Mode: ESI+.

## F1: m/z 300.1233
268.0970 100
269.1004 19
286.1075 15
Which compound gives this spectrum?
C17H18NO4+; most likely C17H17NO4 as [M+H]+. No structure assigned. Estimated probability 0.99. Observed at 248 s.
Candidates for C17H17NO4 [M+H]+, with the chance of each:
- COC(=O)c1cc2cc3c4c(c2oc1=O)CCCN4CCC3 (in silico) 0.20
- none of these 0.80
Peaks:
- 286.1075: C16H16NO4+
- 268.0970: C16H14NO3+

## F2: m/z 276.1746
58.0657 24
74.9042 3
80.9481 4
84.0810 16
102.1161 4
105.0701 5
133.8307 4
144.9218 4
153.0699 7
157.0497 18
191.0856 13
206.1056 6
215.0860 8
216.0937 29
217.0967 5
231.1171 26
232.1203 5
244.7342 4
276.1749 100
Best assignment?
C20H22N+; most likely C20H21N as [M+H]+. No structure assigned. Estimated probability 0.92. Observed at 212 s.
Candidates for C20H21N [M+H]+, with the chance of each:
- cyclobenzaprine, CN(C)CCC=C1c2ccccc2C=Cc2ccccc21 0.44
- CN(C)CCC=C1C=c2ccccc2=Cc2ccccc21 0.06
- none of these 0.50
Peaks:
- 276.1749: C20H22N+ precursor
- 231.1171: C18H15+
- 216.0937: C17H12+•
- 191.0856: C15H11+
- 153.0699: C12H9+
- 105.0701: C8H9+
- 84.0810: C5H10N+
- 58.0657: C3H8N+

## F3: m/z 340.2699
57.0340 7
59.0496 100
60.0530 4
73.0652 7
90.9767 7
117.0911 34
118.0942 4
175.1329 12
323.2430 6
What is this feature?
C16H38NO6+; most likely C16H34O6 as [M+NH4]+. No structure assigned. Estimated probability 0.99. Observed at 201 s.
Candidates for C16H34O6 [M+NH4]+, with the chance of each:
- COCC(C)OCC(C)OCC(C)OCC(C)OCC(C)O 0.10
- COC(C)COC(C)COC(C)COC(C)COC(C)CO 0.10
- none of these 0.80
Peaks:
- 323.2430: C16H35O6+
- 175.1329: C9H19O3+
- 117.0911: C6H13O2+
- 73.0652: C4H9O+
- 59.0496: C3H7O+
- 57.0340: C3H5O+

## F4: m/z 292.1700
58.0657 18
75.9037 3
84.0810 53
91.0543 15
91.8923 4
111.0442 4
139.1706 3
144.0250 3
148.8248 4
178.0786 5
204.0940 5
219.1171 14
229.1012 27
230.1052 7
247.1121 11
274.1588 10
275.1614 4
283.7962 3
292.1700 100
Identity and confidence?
C20H22NO+; most likely C20H21NO as [M+H]+. No structure assigned. Estimated probability 0.88. Observed at 188 s.
Candidates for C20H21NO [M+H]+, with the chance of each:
- CN(C)CCC=C1c2ccccc2C2OC2c2ccccc21 0.24
- CN(C)CCC=C1c2ccccc2CC(=O)c2ccccc21 (in silico) 0.14
- none of these 0.62
Peaks:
- 292.1700: C20H22NO+ precursor
- 274.1588: C20H20N+
- 247.1121: C18H15O+
- 229.1012: C18H13+
- 219.1171: C17H15+
- 91.0543: C7H7+
- 84.0810: C5H10N+
- 58.0657: C3H8N+

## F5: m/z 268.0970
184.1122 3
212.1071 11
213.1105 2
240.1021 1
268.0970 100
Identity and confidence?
The ion is C16H14NO3+. Estimated probability 0.99. Observed at 267 s.
Candidates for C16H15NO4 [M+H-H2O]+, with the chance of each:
- Coumarin 343, O=C(O)c1cc2cc3c4c(c2oc1=O)CCCN4CCC3 0.30
- none of these 0.70
Peaks:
- 268.0970: C16H14NO3+ precursor
- 240.1021: C15H14NO2+
- 212.1071: C14H14NO+
- 184.1122: C13H14N+

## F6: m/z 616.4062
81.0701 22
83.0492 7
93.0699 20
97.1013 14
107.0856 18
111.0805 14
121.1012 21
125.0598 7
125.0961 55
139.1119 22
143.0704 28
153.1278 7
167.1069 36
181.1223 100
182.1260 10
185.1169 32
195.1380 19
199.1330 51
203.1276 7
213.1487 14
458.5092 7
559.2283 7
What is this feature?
C32H58NO10+; most likely C32H54O10 as [M+NH4]+. No structure assigned. Estimated probability 0.97. Observed at 319 s.
Peaks:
- 213.1487: C12H21O3+
- 203.1276: C10H19O4+
- 199.1330: C11H19O3+
- 195.1380: C12H19O2+
- 185.1169: C10H17O3+
- 181.1223: C11H17O2+
- 167.1069: C10H15O2+
- 153.1278: C10H17O+
- 143.0704: C7H11O3+
- 139.1119: C9H15O+
- 125.0961: C8H13O+
- 125.0598: C7H9O2+
- 121.1012: C9H13+
- 111.0805: C7H11O+
- 107.0856: C8H11+
- 97.1013: C7H13+
- 93.0699: C7H9+
- 83.0492: C5H7O+
- 81.0701: C6H9+

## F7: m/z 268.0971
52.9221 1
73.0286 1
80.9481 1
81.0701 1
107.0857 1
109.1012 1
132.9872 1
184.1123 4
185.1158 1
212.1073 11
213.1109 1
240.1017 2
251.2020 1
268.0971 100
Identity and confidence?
The ion is C16H14NO3+. Likely class: Coumarins and derivatives. Estimated probability 0.99. Observed at 246 s.
Candidates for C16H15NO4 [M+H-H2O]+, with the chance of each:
- Coumarin 343, O=C(O)c1cc2cc3c4c(c2oc1=O)CCCN4CCC3 0.30
- none of these 0.70
Peaks:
- 268.0971: C16H14NO3+ precursor
- 240.1017: C15H14NO2+
- 212.1073: C14H14NO+
- 184.1123: C13H14N+
- 81.0701: C6H9+
- 73.0286: C3H5O2+

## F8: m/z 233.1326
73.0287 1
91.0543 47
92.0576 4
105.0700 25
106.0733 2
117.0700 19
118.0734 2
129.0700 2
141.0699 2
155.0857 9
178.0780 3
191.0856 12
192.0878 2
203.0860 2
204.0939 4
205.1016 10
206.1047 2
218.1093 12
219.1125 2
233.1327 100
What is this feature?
The ion is C18H17+. Estimated probability 1.00. Observed at 217 s.
Peaks:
- 233.1327: C18H17+ precursor
- 218.1093: C17H14+•
- 205.1016: C16H13+
- 191.0856: C15H11+
- 155.0857: C12H11+
- 129.0700: C10H9+
- 117.0700: C9H9+
- 105.0700: C8H9+
- 91.0543: C7H7+

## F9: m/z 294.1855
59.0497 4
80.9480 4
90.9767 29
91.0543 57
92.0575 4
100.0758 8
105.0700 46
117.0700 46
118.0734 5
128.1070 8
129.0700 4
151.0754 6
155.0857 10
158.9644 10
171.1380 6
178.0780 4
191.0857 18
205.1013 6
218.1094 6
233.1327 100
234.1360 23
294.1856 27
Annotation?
The ion is C20H24NO+. Estimated probability 1.00. Observed at 223 s.
Peaks:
- 294.1856: C20H24NO+ precursor
- 233.1327: C18H17+
- 205.1013: C16H13+
- 191.0857: C15H11+
- 155.0857: C12H11+
- 129.0700: C10H9+
- 128.1070: C7H14NO+
- 117.0700: C9H9+
- 105.0700: C8H9+
- 100.0758: C5H10NO+
- 91.0543: C7H7+

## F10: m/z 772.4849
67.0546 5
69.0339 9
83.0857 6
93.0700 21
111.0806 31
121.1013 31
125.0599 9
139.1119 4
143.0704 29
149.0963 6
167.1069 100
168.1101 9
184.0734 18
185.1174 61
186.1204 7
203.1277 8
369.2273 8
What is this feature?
C40H70NO13+; most likely C40H66O13 as [M+NH4]+. No structure assigned. Estimated probability 0.95. Observed at 337 s.
Candidates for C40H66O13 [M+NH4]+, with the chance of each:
- CC(O)CC1CCC(C(C)C(=O)OC(C)CC2CCC(C(C)C(=O)OC(C)CC3CCC(C(C)C(=O)OC(C)CC4CCC(C(C)C(=O)O)O4)O3)O2)O1 (in silico) 0.16
- none of these 0.84
Peaks:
- 369.2273: C20H33O6+
- 203.1277: C10H19O4+
- 185.1174: C10H17O3+
- 184.0734: C9H12O4+•
- 167.1069: C10H15O2+
- 149.0963: C10H13O+
- 143.0704: C7H11O3+
- 139.1119: C9H15O+
- 125.0599: C7H9O2+
- 121.1013: C9H13+
- 111.0806: C7H11O+
- 93.0700: C7H9+
- 83.0857: C6H11+
- 69.0339: C4H5O+
- 67.0546: C5H7+

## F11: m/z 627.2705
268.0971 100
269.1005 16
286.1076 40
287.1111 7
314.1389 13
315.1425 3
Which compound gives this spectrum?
The ion is C36H39N2O8+. Likely class: Coumarins and derivatives. Estimated probability 0.99. Observed at 269 s.
Candidates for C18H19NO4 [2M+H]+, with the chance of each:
- Coumarin 314, CCOC(=O)c1cc2cc3c4c(c2oc1=O)CCCN4CCC3 0.30
- none of these 0.70
Peaks:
- 314.1389: C18H20NO4+
- 286.1076: C16H16NO4+
- 268.0971: C16H14NO3+

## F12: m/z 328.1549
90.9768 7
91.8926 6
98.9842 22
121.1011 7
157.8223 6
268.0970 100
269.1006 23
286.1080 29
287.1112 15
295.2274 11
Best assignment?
C19H22NO4+; most likely C19H21NO4 as [M+H]+. No structure assigned. Estimated probability 0.97. Observed at 291 s.
Candidates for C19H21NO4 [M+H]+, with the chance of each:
- CC(C)OC(=O)c1cc2cc3c4c(c2oc1=O)CCCN4CCC3 0.46
- CCCOC(=O)c1cc2cc3c4c(c2oc1=O)CCCN4CCC3 (in silico) 0.03
- none of these 0.51
Peaks:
- 286.1080: C16H16NO4+
- 268.0970: C16H14NO3+
- 121.1011: C9H13+

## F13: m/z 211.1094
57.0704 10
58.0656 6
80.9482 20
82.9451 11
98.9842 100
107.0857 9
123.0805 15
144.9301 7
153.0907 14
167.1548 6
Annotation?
C8H20O4P+; most likely C8H19O4P as [M+H]+. No structure assigned. Estimated probability 0.97. Observed at 306 s.
Candidates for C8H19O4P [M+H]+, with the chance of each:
- Di-n-butyl phosphate, CCCCOP(=O)(O)OCCCC 0.30
- Octyl dihydrogen phosphate, CCCCCCCCOP(=O)(O)O 0.05
- 2-Ethylhexyl dihydrogen phosphate, CCCCC(CC)COP(=O)(O)O 0.03
- none of these 0.62
Peaks:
- 123.0805: C8H11O+
- 107.0857: C8H11+
- 98.9842: H4O4P+
- 57.0704: C4H9+

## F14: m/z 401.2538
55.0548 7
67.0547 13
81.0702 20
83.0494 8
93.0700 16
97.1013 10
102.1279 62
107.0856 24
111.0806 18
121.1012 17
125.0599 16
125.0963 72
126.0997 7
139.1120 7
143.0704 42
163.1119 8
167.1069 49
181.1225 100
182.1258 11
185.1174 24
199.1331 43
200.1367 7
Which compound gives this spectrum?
C21H37O7+; most likely C21H36O7 as [M+H]+. No structure assigned. Likely class: Carboxylic acids and derivatives. Estimated probability 0.99. Observed at 249 s.
Peaks:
- 199.1331: C11H19O3+
- 185.1174: C10H17O3+
- 181.1225: C11H17O2+
- 167.1069: C10H15O2+
- 163.1119: C11H15O+
- 143.0704: C7H11O3+
- 139.1120: C9H15O+
- 125.0963: C8H13O+
- 125.0599: C7H9O2+
- 121.1012: C9H13+
- 111.0806: C7H11O+
- 107.0856: C8H11+
- 97.1013: C7H13+
- 93.0700: C7H9+
- 83.0494: C5H7O+
- 81.0702: C6H9+
- 67.0547: C5H7+
- 55.0548: C4H7+

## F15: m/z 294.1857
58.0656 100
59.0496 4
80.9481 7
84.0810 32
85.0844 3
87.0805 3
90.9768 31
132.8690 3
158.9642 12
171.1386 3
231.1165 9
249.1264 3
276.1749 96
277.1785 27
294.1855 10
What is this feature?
C20H24NO+; most likely C20H23NO as [M+H]+. No structure assigned. Estimated probability 0.97. Observed at 202 s.
Candidates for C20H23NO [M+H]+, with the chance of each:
- E-10-Hydroxyamitriptyline, CN(C)CCC=C1c2ccccc2CC(O)c2ccccc21 0.30
- CN(C)CCCC1(O)c2ccccc2C=Cc2ccccc21 0.14
- CN(C)CCCC1(O)C=c2ccccc2=Cc2ccccc21 0.06
- none of these 0.50
Peaks:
- 294.1855: C20H24NO+ precursor
- 276.1749: C20H22N+
- 231.1165: C18H15+
- 84.0810: C5H10N+
- 59.0496: C3H7O+
- 58.0656: C3H8N+

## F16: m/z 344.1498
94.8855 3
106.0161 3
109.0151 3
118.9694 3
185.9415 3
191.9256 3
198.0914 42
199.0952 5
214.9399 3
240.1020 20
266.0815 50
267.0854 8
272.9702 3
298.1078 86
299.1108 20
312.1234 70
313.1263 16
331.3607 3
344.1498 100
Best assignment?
C19H22NO5+; most likely C19H21NO5 as [M+H]+. No structure assigned. Estimated probability 0.91. Observed at 164 s.
Peaks:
- 344.1498: C19H22NO5+ precursor
- 312.1234: C18H18NO4+
- 298.1078: C17H16NO4+
- 266.0815: C16H12NO3+
- 240.1020: C15H14NO2+
- 198.0914: C13H12NO+

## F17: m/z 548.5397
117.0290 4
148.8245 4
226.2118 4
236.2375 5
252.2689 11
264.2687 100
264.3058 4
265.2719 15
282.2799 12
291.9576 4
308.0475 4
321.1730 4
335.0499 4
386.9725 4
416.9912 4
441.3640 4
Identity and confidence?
ceramide; Cer 18:1;O2/18:0; C36H71NO3; [M+H-H2O]+. Double-bond positions are not determined. Observed at 470 s.
Peaks:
- 282.2799: C18H36NO+
- 264.2687: C18H34N+
- 252.2689: C17H34N+
- 236.2375: C16H30N+

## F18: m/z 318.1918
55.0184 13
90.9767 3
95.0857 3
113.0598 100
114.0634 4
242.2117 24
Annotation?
The ion is C15H28NO6+. Estimated probability 1.00. Observed at 264 s.
Peaks:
- 113.0598: C6H9O2+
- 55.0184: C3H3O+

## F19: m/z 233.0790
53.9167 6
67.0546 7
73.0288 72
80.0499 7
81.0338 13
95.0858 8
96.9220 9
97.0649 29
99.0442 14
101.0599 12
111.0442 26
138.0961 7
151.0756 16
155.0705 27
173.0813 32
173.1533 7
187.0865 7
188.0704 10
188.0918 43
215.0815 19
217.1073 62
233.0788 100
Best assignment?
The ion is C11H14NaO4+. Another ion of the same compound would help confirm this. Estimated probability 0.91. Observed at 181 s.
Peaks:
- 233.0788: C11H14NaO4+ precursor
- 173.0813: C8H13O4+
- 155.0705: C8H11O3+
- 151.0756: C9H11O2+
- 111.0442: C6H7O2+
- 101.0599: C5H9O2+
- 99.0442: C5H7O2+
- 97.0649: C6H9O+
- 95.0858: C7H11+
- 81.0338: C5H5O+
- 73.0288: C3H5O2+
- 67.0546: C5H7+

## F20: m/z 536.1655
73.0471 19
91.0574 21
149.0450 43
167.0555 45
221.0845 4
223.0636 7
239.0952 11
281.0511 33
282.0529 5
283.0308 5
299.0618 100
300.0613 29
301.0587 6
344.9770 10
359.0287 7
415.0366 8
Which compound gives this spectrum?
Unassigned. Observed at 388 s.

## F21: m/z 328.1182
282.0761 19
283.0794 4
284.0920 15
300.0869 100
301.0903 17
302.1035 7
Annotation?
The ion is C18H18NO5+. Estimated probability 0.98. Observed at 221 s.
Peaks:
- 302.1035: C16H16NO5+
- 300.0869: C16H14NO5+
- 284.0920: C16H14NO4+
- 282.0761: C16H12NO4+

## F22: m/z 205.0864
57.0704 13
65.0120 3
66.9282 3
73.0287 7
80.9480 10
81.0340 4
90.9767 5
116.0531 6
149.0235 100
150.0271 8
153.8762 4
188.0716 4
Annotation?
The ion is C12H13O3+. Estimated probability 0.92. Observed at 335 s.
Candidates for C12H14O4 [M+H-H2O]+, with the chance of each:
- Diethyl phthalate, CCOC(=O)c1ccccc1C(=O)OCC 0.22
- Monobutyl phthalate, CCCCOC(=O)c1ccccc1C(=O)O 0.05
- none of these 0.73
Peaks:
- 149.0235: C8H5O3+
- 73.0287: C3H5O2+
- 57.0704: C4H9+

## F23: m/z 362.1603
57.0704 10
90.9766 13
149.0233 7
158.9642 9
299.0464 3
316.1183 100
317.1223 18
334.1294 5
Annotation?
C19H24NO6+; most likely C19H23NO6 as [M+H]+. No structure assigned. Estimated probability 0.91. Observed at 179 s.
Peaks:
- 334.1294: C17H20NO6+
- 316.1183: C17H18NO5+
- 149.0233: C8H5O3+
- 57.0704: C4H9+

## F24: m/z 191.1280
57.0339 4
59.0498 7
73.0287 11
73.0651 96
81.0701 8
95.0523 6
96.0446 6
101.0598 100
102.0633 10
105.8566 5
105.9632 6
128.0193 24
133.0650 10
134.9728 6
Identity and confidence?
C9H19O4+; most likely C9H18O4 as [M+H]+. No structure assigned. Estimated probability 0.93. Observed at 175 s.
Candidates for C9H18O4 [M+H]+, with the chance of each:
- 1-(1-methoxypropan-2-yloxy)propan-2-yl acetate, COCC(C)OCC(C)OC(C)=O 0.35
- none of these 0.65
Peaks:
- 101.0598: C5H9O2+
- 81.0701: C6H9+
- 73.0651: C4H9O+
- 73.0287: C3H5O2+
- 59.0498: C3H7O+
- 57.0339: C3H5O+

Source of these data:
MS platform: Q Exactive
Method: pooled QC mix
Run type: pooled QC
